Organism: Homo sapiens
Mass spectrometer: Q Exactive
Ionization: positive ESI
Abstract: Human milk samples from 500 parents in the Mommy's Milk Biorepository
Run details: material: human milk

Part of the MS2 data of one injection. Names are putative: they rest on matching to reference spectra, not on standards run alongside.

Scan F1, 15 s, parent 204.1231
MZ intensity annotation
60.081 18 C3H10N+ protonated trimethylamine
85.029 100 C4H5O2+ acylcarnitine marker
86.032 5
97.028 1
144.102 3 C7H14NO2+ (loss of C2H4O2)
145.050 13 C6H9O4+ (piece *CC(CC(=O)O)OC(C)=O)
146.053 1
204.123 38 C9H18NO4+ (precursor)
ID: [M]+, C9H18NO4, C[N+](C)(C)CC(CC(=O)O)OC(C)=O, Acetylcarnitine [level 2]. (Lipids and lipid-like molecules > Fatty Acyls)

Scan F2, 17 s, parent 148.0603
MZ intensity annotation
56.050 5 C3H6N+ (loss of C2H4O4)
84.045 100 C4H6NO+ (loss of CH2O2 + H2O)
84.081 4
85.029 2 C4H5O2+ (loss of CH5NO2)
85.048 4
102.055 31 C4H8NO2+ (loss of CH2O2)
103.058 1
104.053 3
130.050 29 C5H8NO3+ (loss of H2O)
130.086 2
131.053 2
133.032 3
148.060 7 C5H10NO4+ (precursor)
ID: Neutral formula C5H9NO4 ([M+H]+); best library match glutamic acid, SMILES OC(=O)C(N)CCC(=O)O. Compound class: Organic acids and derivatives / Carboxylic acids and derivatives.

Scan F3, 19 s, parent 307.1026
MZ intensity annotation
57.034 8 C3H5O+
61.029 51 C2H5O2+
69.034 17 C4H5O+
71.049 7 C4H7O+
73.029 25 C3H5O2+
75.044 29
81.034 10 C5H5O+
83.049 6
84.081 7
85.029 100 C4H5O2+
91.039 62 C3H7O3+
97.029 75 C5H5O2+
98.032 5
99.044 13 C5H7O2+
109.028 7 C6H5O2+ (loss of C6H14O7)
111.044 6
127.039 45 C6H7O3+ (loss of C6H12O6)
129.055 5
129.102 5
139.039 5
145.050 33 C6H9O4+ (loss of C6H10O5)
163.060 9 C6H11O5+ (loss of C6H8O4)
ID: Level 3: related to the [M+H-H2O]+ ion of Melibiose, OCC1OC(OCC2OC(O)C(O)C(O)C2O)C(O)C(O)C1O, with -H2O (-18.0106 Da). (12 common, 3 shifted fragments) Ion formula C12H19O9+. The link is tentative.

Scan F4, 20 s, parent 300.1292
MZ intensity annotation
57.034 8 C3H5O+
61.029 5 C2H5O2+
62.061 3
73.029 9 C3H5O2+
85.029 77 C4H5O2+
91.039 10 C3H7O3+
97.028 11 C5H5O2+
103.039 100 C4H7O3+ (loss of C6H15NO6)
104.042 3
115.039 7 C5H7O3+ (loss of C5H15NO6)
127.039 10 C6H7O3+ (loss of C4H15NO6)
139.039 6 C7H7O3+ (loss of C3H15NO6)
145.049 4 C6H9O4+ (loss of C4H13NO5)
167.056 5
168.113 4
169.050 6 C8H9O4+ (loss of C2H13NO5)
187.060 3
205.071 3
211.060 3
229.071 10 C10H13O6+ (loss of H9NO3)
247.082 6 C10H15O7+ (loss of 2 H2O + NH3)
265.092 12 C10H17O8+ (loss of H2O + NH3)
ID: Ion C10H22NO9+, likely [M+NH4]+ of C10H18O9; structure open.
Structure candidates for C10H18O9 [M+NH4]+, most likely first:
- O=CC(O)C(CO)OC1OC(CO)C(O)C(O)C1O (in silico) (0.08)
- OCC1OC(OC2C(O)COC2O)C(O)C(O)C1O (0.07)
- other (0.85)

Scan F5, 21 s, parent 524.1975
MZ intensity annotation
61.029 1
85.029 4
91.039 2
97.028 2
119.049 3
123.044 5 C7H7O2+
127.039 3
136.076 34
137.079 3
145.050 5 C6H9O4+
147.044 4
163.060 5 C6H11O5+
165.055 41 C9H9O3+
166.058 4
182.081 100 C9H12NO3+
183.085 10
ID: Precursor ion composition C21H34NO14+; no structure assigned.

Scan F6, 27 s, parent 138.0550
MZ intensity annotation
65.039 8 C5H5+ (loss of C2H3NO2)
67.055 27 C5H7+ (loss of C2HNO2)
70.942 13
80.050 12 C5H6N+ (loss of C2H2O2)
81.034 12 C5H5O+ (loss of C2H3NO)
81.070 13
82.065 57 C5H8N+ (loss of C2O2)
83.049 44 C5H7O+ (loss of C2HNO)
93.070 9
94.065 18 C6H8N+ (loss of CO2)
95.049 41 C6H7O+ (loss of HNCO)
96.044 15 C5H6NO+ (loss of C2H2O)
108.045 10 C6H6NO+ (loss of CH2O)
109.076 22
110.060 49 C6H8NO+ (loss of CO)
111.055 8
111.968 40
120.044 12 C7H6NO+ (loss of H2O)
121.065 8
121.076 46
122.060 24
138.055 100 C7H8NO2+ (precursor)
ID: Ion formula C7H8NO2+; adduct and structure open.

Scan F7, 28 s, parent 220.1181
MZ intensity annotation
57.070 3 C4H9+ (loss of C5H9NO5)
59.050 2 C3H7O+ (loss of C6H11NO4)
67.055 3 C5H7+ (loss of C4H11NO5)
69.070 3 C5H9+ (loss of C4H9NO5)
72.045 8 C3H6NO+ (loss of C6H12O4)
73.029 2 C3H5O2+ (loss of C6H13NO3)
85.065 7 C5H9O+ (loss of C4H9NO4)
90.055 100 C3H8NO2+ (loss of C6H10O3)
91.058 4
95.049 3 C6H7O+ (loss of C3H11NO4)
98.024 8 C4H4NO2+ (loss of C5H14O3)
103.075 8 C5H11O2+ (piece *C(O)C(C)(C)CO)
116.034 13 C4H6NO3+ (piece *C(=O)NCCC(=O)O)
124.076 12 C7H10NO+ (loss of C2H8O4)
142.086 6 C7H12NO2+ (loss of C2H6O3)
174.113 3 C8H16NO3+ (loss of CH2O2)
184.097 22 C9H14NO3+ (loss of 2 H2O)
185.100 3
202.107 33 C9H16NO4+ (loss of H2O)
203.111 3
205.159 2
220.118 36 C9H18NO5+ (precursor)
ID: [M+H]+, C9H17NO5, CC(C)(CO)C(O)C(=O)NCCC(=O)O, pantothenic acid [level 2]. (Organooxygen compounds)

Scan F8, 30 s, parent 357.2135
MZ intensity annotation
70.065 2
72.081 7 C4H10N+
84.045 3
84.081 17 C5H10N+
91.892 3
118.086 4 C5H12NO2+
129.102 100 C6H13N2O+
130.106 4
139.087 5 C7H11N2O+
147.076 3
162.816 2
185.130 2
195.113 2
222.123 11 C11H16N3O2+ (loss of C5H13NO3)
223.108 4 C11H15N2O3+ (loss of C5H14N2O2)
240.134 34 C11H18N3O3+ (loss of C5H11NO2)
241.138 3
244.130 7 C10H18N3O4+ (loss of C6H11NO)
258.145 11 C11H20N3O4+ (loss of C5H9NO)
321.191 2
339.201 2
357.214 34 C16H29N4O5+ (precursor)
ID: Ion formula C16H29N4O5+; adduct and structure open.
Structure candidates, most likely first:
- Glu-Lys-Val, CC(C)C(NC(=O)C(CCCCN)NC(=O)C(N)CCC(=O)O)C(=O)O as [M+H-H2O]+ (0.17)
- CC(C)C(NC(=O)C(CCCCN)NC(=O)C1CCC(=O)N1)C(=O)O as [M+H]+ (in silico) (0.11)
- other (0.72)

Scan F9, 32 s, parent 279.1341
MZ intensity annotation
57.070 1
70.065 11 C4H8N+ pyrrolinium (proline/pyrrolidine immonium)
77.877 1
91.054 2 C7H7+ benzyl/tropylium
114.055 3 C5H8NO2+ (piece *N1CCCC1C(=O)O)
116.071 100 C5H10NO2+ (piece *N1CCCC1C(=O)O)
117.074 4
119.049 6 C8H7O+ (loss of C6H12N2O3)
121.065 2
136.076 98 C8H10NO+ tyrosine immonium
137.079 9
142.083 1
147.044 4 C9H7O2+ (loss of C5H12N2O2)
149.023 11 C8H5O3+ (loss of C6H14N2O)
177.018 1
182.117 1
221.019 2
253.002 2
262.108 2 C14H16NO4+ (loss of NH3)
263.111 2
271.013 3
279.134 13 C14H19N2O4+ (precursor)
ID: Neutral formula C14H18N2O4 ([M+H]+); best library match tyrosyl-proline, SMILES NC(Cc1ccc(O)cc1)C(=O)N1CCCC1C(=O)O. Regioisomers cannot be ruled out by MS2. Belongs to Organic acids and derivatives > Carboxylic acids and derivatives.

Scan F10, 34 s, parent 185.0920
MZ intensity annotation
84.960 2
86.097 1
98.060 8 C5H8NO+ (loss of C3H5NO2)
100.076 6 C5H10NO+ (loss of C3H3NO2)
107.060 1
114.957 2
116.972 1
117.980 2
121.076 2
125.107 28
126.055 2
126.091 100 C7H12NO+ (loss of CHNO2)
127.095 8
137.071 1
143.118 15
149.071 4 C8H9N2O+ (loss of 2 H2O)
167.082 3
167.118 1
185.092 2 C8H13N2O3+ (precursor)
ID: Ion C8H13N2O3+, likely [M+H]+ of C8H12N2O3; structure open.
Structure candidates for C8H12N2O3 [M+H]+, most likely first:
- 4-pyrazin-2-ylbutane-1,2,3-triol, OCC(O)C(O)Cc1cnccn1 (0.13)
- other (0.87)

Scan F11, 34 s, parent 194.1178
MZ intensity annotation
58.066 10 C3H8N+ (loss of C8H8O2)
80.050 6 C5H6N+ (loss of C6H10O2)
81.034 9 C5H5O+ (loss of C6H11NO)
89.060 10
94.065 12 C6H8N+ (loss of C5H8O2)
98.060 10 C5H8NO+ (loss of C6H8O)
108.045 5 C6H6NO+ (loss of C5H10O)
121.076 5
134.060 5 C8H8NO+ (loss of C3H8O)
135.044 38 C8H7O2+ (loss of C3H9N)
136.076 6 C8H10NO+ (loss of C3H6O)
148.076 14 C9H10NO+ (loss of C2H6O)
149.060 5 C9H9O2+ (loss of C2H7N)
149.071 6
150.055 5 C8H8NO2+ (loss of C3H8)
150.092 10 C9H12NO+ (loss of C2H4O)
152.071 6 C8H10NO2+ (loss of C3H6)
176.071 13
176.107 4 C11H14NO+ (loss of H2O)
177.102 5
178.086 8 C10H12NO2+ (loss of CH4)
194.118 100 C11H16NO2+ (precursor)
ID: Ion formula C11H16NO2+; adduct and structure open.
Structure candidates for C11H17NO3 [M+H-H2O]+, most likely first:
- isoproterenol, CC(C)NCC(O)c1ccc(O)c(O)c1 (0.17)
- other (0.83)

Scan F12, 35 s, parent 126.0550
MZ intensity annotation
56.965 1
70.065 1
80.050 9 C5H6N+ (loss of CH2O2)
81.034 9 C5H5O+ (loss of CH3NO)
84.045 1
84.960 20
97.028 1
98.060 2
102.970 2
107.060 3
108.044 72 C6H6NO+ (loss of H2O)
109.028 15 C6H5O2+ (loss of NH3)
109.048 5
126.055 100 C6H8NO2+ (precursor)
ID: Ion formula C6H8NO2+; adduct and structure open. Likely class: Phenols.

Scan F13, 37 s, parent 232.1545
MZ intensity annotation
60.081 12 C3H10N+ (loss of C8H12O4)
71.049 1 C4H7O+ (loss of C7H15NO3)
85.029 100 C4H5O2+ (loss of C7H17NO2)
86.032 4
144.102 2 C7H14NO2+ (loss of C4H8O2)
173.081 15 C8H13O4+ (loss of C3H9N)
174.084 1
232.154 34 C11H22NO4+ (precursor)
ID: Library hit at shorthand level: CAR 4:0 | C11H21NO4 | [M+H]+. Compound class: acylcarnitine.

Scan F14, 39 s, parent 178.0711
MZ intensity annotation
69.034 29 C4H5O+ (loss of C2H7NO4)
73.029 17 C3H5O2+ (loss of C3H7NO3)
81.034 17 C5H5O+ (loss of CH7NO4)
83.049 14 C5H7O+ (loss of CH5NO4)
85.029 100 C4H5O2+ (loss of C2H7NO3)
88.022 11
91.891 12
96.045 30 C5H6NO+ (loss of CH6O4)
97.029 35 C5H5O2+ (loss of CH7NO3)
99.044 39 C5H7O2+ (loss of CH5NO3)
108.044 11
111.044 39
117.055 68 C5H9O3+ (loss of CH3NO2)
127.039 50
133.076 11
144.065 13
145.050 45
149.023 17
150.091 10
151.086 21
161.071 18
163.060 24
ID: Ion formula C6H12NO5+; adduct and structure open.
Structure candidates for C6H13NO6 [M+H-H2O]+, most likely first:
- 2-aminooxy-6-(hydroxymethyl)oxane-3,4,5-triol, NOC1OC(CO)C(O)C(O)C1O (0.27)
- 4-aminooxy-6-(hydroxymethyl)oxane-2,3,5-triol, NOC1C(O)C(O)OC(CO)C1O (0.05)
- 6-(aminooxymethyl)oxane-2,3,4,5-tetrol, NOCC1OC(O)C(O)C(O)C1O (0.04)
- other (0.64)

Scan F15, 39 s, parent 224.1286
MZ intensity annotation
58.066 22 C3H8N+ (loss of C9H10O3)
75.044 22 C3H7O2+ (loss of C9H11NO)
79.054 20 C6H7+ (loss of C6H11NO3)
81.034 11 C5H5O+ (loss of C7H13NO2)
91.891 9
93.070 39 C7H9+ (loss of C5H9NO3)
111.044 11 C6H7O2+ (loss of C6H11NO)
121.065 35 C8H9O+ (loss of C4H9NO2)
127.039 16 C6H7O3+ (loss of C6H11N)
137.964 13
149.023 14
155.975 29
156.983 11
164.071 11 C9H10NO2+ (loss of C3H8O)
165.055 45 C9H9O3+ (loss of C3H9N)
177.956 12
178.086 10 C10H12NO2+ (loss of C2H6O)
189.102 10
200.973 13
206.081 13
207.113 9
224.129 100 C12H18NO3+ (precursor)
ID: Ion formula C12H18NO3+; adduct and structure open.

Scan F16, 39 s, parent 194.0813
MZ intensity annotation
58.066 11 C3H8N+ (loss of C7H4O3)
70.066 32 C4H8N+ (loss of C6H4O3)
80.050 10 C5H6N+ (loss of C5H6O3)
81.034 10 C5H5O+ (loss of C5H7NO2)
89.060 9 C4H9O2+ (loss of C6H3NO)
95.049 5 C6H7O+ (loss of C4H5NO2)
98.060 19 C5H8NO+ (loss of C5H4O2)
108.044 8 C6H6NO+ (loss of C4H6O2)
110.060 5 C6H8NO+ (loss of C4H4O2)
120.044 100 C7H6NO+ (loss of C3H6O2)
121.028 12 C7H5O2+ (loss of C3H7NO)
126.972 5
135.044 34 C8H7O2+ (loss of C2H5NO)
136.047 7
147.081 5
148.076 12 C9H10NO+ (loss of CH2O2)
149.107 7
150.055 7 C8H8NO2+ (loss of C2H4O)
166.087 6 C9H12NO2+ (loss of CO)
176.071 20 C10H10NO2+ (loss of H2O)
177.091 7
194.081 33 C10H12NO3+ (precursor)
ID: Ion formula C10H12NO3+; adduct and structure open.

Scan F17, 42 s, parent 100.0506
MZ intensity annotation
55.018 3
55.055 17
56.014 3
56.050 3
56.965 4
57.034 2
57.045 16 C2H5N2+ (loss of HNCO)
59.061 2
60.045 4
69.034 8
71.049 3
72.045 3
72.056 3
72.081 3
73.040 100 C2H5N2O+ (loss of HCN)
79.018 5
82.065 7
83.024 7 C3H3N2O+ (loss of NH3)
83.049 15
83.086 2
88.004 3
100.051 49 C3H6N3O+ (precursor)
ID: Ion C3H6N3O+, likely [M+H]+ of C3H5N3O; structure open.
Structure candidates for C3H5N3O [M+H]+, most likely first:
- cyanomethylurea, N#CCNC(N)=O (0.13)
- 5-amino-1H-imidazol-4-ol, Nc1[nH]cnc1O (0.07)
- N=C1OC(=N)C1N (in silico) (0.06)
- 4-amino-1,3-dihydroimidazol-2-one, Nc1c[nH]c(=O)[nH]1 (0.05)
- 2,5-dihydro-1H-1,3,5-triazin-6-one, O=C1NC=NCN1 (0.05)
- other (0.64)

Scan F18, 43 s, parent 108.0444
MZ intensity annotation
51.023 1
53.039 22 C4H5+ (loss of C2HNO)
55.018 5 C3H3O+ (loss of C3H3N)
67.055 2
68.013 5 C3H2NO+ (loss of C3H4)
68.050 3
79.054 1
80.050 67 C5H6N+ (loss of CO)
81.034 31 C5H5O+ (loss of HCN)
81.070 1
82.037 1
82.065 11
86.007 1
86.993 2
87.004 1
91.054 1
96.044 7
100.024 2
105.003 2
108.044 100 C6H6NO+ (precursor)
ID: Ion formula C6H6NO+; adduct and structure open.
Structure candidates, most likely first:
- 3-amino-4-hydroxycyclohexa-2,5-dien-1-one, NC1=CC(=O)C=CC1O as [M+H-H2O]+ (0.09)
- Pyridine-3-carbaldehyde, O=Cc1cccnc1 as [M+H]+ (0.05)
- other (0.86)

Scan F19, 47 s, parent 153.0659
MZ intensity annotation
58.066 8
59.073 7
68.050 6 C4H6N+ (loss of C3H3NO2)
80.050 19 C5H6N+ (loss of C2H3NO2)
81.034 11 C5H5O+ (loss of C2H4N2O)
96.081 5
98.060 4 C5H8NO+ (loss of C2HNO)
102.022 3
107.060 15 C6H7N2+ (loss of CH2O2)
108.044 100 C6H6NO+ (loss of CH3NO)
108.081 8
109.029 5 C6H5O2+ (loss of CH4N2)
109.048 3
110.060 4
112.076 2
125.071 37 C6H9N2O+ (loss of CO)
126.055 66 C6H8NO2+ (loss of HCN)
130.017 6
135.055 4
135.092 5
136.076 15
153.066 11 C7H9N2O2+ (precursor)
ID: Ion C7H9N2O2+, likely [M+H]+ of C7H8N2O2; structure open.

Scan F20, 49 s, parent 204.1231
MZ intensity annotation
60.081 18 C3H10N+ (loss of C6H8O4)
80.050 3
81.034 8 C5H5O+ (loss of C4H13NO3)
84.045 3
85.029 100 C4H5O2+ (loss of C5H13NO2)
86.032 5
91.891 2
108.044 4
109.065 2
126.055 7 C6H8NO2+ (loss of C3H10O2)
138.055 3
141.091 2
144.102 3
145.050 18 C6H9O4+ (loss of C3H9N)
146.060 7
149.023 2
160.076 2
169.086 3
176.071 3
187.087 4
188.071 11
204.123 50 C9H18NO4+ (precursor)
ID: Ion formula C9H18NO4+; adduct and structure open.

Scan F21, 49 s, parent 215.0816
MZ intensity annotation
70.065 5
72.081 17
80.050 62 C5H6N+ (loss of C7H5NO2)
81.034 100 C5H5O+ (loss of C7H6N2O)
83.049 5 C5H7O+ (loss of C7H4N2O)
108.044 5 C6H6NO+ (loss of C6H5NO)
111.044 12 C6H7O2+ (loss of C6H4N2)
116.071 34
137.071 6
155.070 13
155.107 5
161.133 5
173.081 12
175.087 23
187.087 12 C11H11N2O+ (loss of CO)
188.071 20 C11H10NO2+ (loss of HCN)
189.102 11
197.071 6 C12H9N2O+ (loss of H2O)
198.054 5 C12H8NO2+ (loss of NH3)
199.087 7
199.096 5
215.081 80 C12H11N2O2+ (precursor)
ID: Ion formula C12H11N2O2+; adduct and structure open.

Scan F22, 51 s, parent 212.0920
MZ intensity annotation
67.055 22 C5H7+ (loss of C5H7NO4)
69.085 17
80.050 50 C5H6N+ (loss of C5H8O4)
81.034 24 C5H5O+ (loss of C5H9NO3)
83.049 23 C5H7O+ (loss of C5H7NO3)
85.916 18
88.076 65 C4H10NO+ (loss of C6H4O3)
97.101 16 C7H13+ (loss of C3HNO4)
111.044 65 C6H7O2+ (loss of C4H7NO2)
126.055 17 C6H8NO2+ (loss of C4H6O2)
134.060 69 C8H8NO+ (loss of C2H6O3)
149.071 52
157.077 22
165.849 17
177.102 55
177.128 24
184.087 35
185.071 48
194.081 100 C10H12NO3+ (loss of H2O)
195.077 45
195.113 38
212.092 70 C10H14NO4+ (precursor)
ID: Ion formula C10H14NO4+; adduct and structure open.
Structure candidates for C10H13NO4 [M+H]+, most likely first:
- 4-[2-formyl-5-(hydroxymethyl)pyrrol-1-yl]butanoic acid, O=Cc1ccc(CO)n1CCCC(=O)O (0.08)
- 2-pyrrol-1-ylhexanedioic acid, O=C(O)CCCC(C(=O)O)n1cccc1 (0.05)
- other (0.87)

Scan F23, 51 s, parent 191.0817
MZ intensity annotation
58.066 6
81.034 15 C5H5O+ (loss of C5H6N2O)
83.049 8 C5H7O+ (loss of C5H4N2O)
84.045 7 C4H6NO+ (loss of C6H5NO)
85.029 9 C4H5O2+ (loss of C6H6N2)
94.065 7 C6H8N+ (loss of C4H3NO2)
96.044 17 C5H6NO+ (loss of C5H5NO)
97.029 8 C5H5O2+ (loss of C5H6N2)
108.044 23 C6H6NO+ (loss of C4H5NO)
109.101 8
122.060 13 C7H8NO+ (loss of C3H3NO)
124.039 6 C6H6NO2+ (loss of C4H5N)
133.065 10 C9H9O+ (loss of CH2N2O)
146.060 6 C9H8NO+ (loss of CH3NO)
148.076 6 C9H10NO+ (loss of HNCO)
150.055 6 C8H8NO2+ (loss of C2H3N)
162.076 10
163.086 7 C9H11N2O+ (loss of CO)
164.070 14 C9H10NO2+ (loss of HCN)
173.071 9 C10H9N2O+ (loss of H2O)
173.118 7
191.082 100 C10H11N2O2+ (precursor)
ID: Ion formula C10H11N2O2+; adduct and structure open.

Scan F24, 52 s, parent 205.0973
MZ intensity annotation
60.081 4
80.050 4
81.034 12
85.029 26
86.032 3
109.065 2
110.060 2
118.065 5 C8H8N+ (loss of C3H5NO2)
132.081 5 C9H10N+ (loss of C2H3NO2)
138.055 2
144.081 11 C10H10N+ (loss of CH3NO2)
145.050 3
146.060 62 C9H8NO+ (loss of C2H5NO)
147.063 6
159.092 7 C10H11N2+ (loss of CH2O2)
160.076 3 C10H10NO+ (loss of CH3NO)
170.060 4 C11H8NO+ (loss of H2O + NH3)
178.086 2
187.087 3
188.071 100 C11H10NO2+ (loss of NH3)
189.074 12
205.097 9 C11H13N2O2+ (precursor)
ID: Tentative: Tryptophan (C11H12N2O2, [M+H]+), c1ccc2c(CC(N)C(=O)O)c[nH]c2c1, or a close isomer. Ambiguous: O=C(O)CNCc1c[nH]c2ccccc12 fits too. Class: Indoles and derivatives.

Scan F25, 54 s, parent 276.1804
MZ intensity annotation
60.081 11 C3H10N+
69.070 5 C5H9+
71.922 3
81.871 3
85.029 100 C4H5O2+ (loss of C9H21NO3)
86.032 5
90.977 3
103.039 7 C4H7O3+ (loss of C9H19NO2)
108.981 3
115.075 11 C6H11O2+ (loss of C7H15NO3)
133.086 3
135.930 3
144.102 7 C7H14NO2+ (loss of C6H12O3)
145.050 7 C6H9O4+ (loss of C7H17NO)
149.886 4
196.019 4
199.097 5 C10H15O4+ (loss of C3H11NO)
217.107 9 C10H17O5+ (loss of C3H9N)
276.181 69 C13H26NO5+ (precursor)
ID: acylcarnitine; CAR 6:0;O; C13H25NO5; [M+H]+.
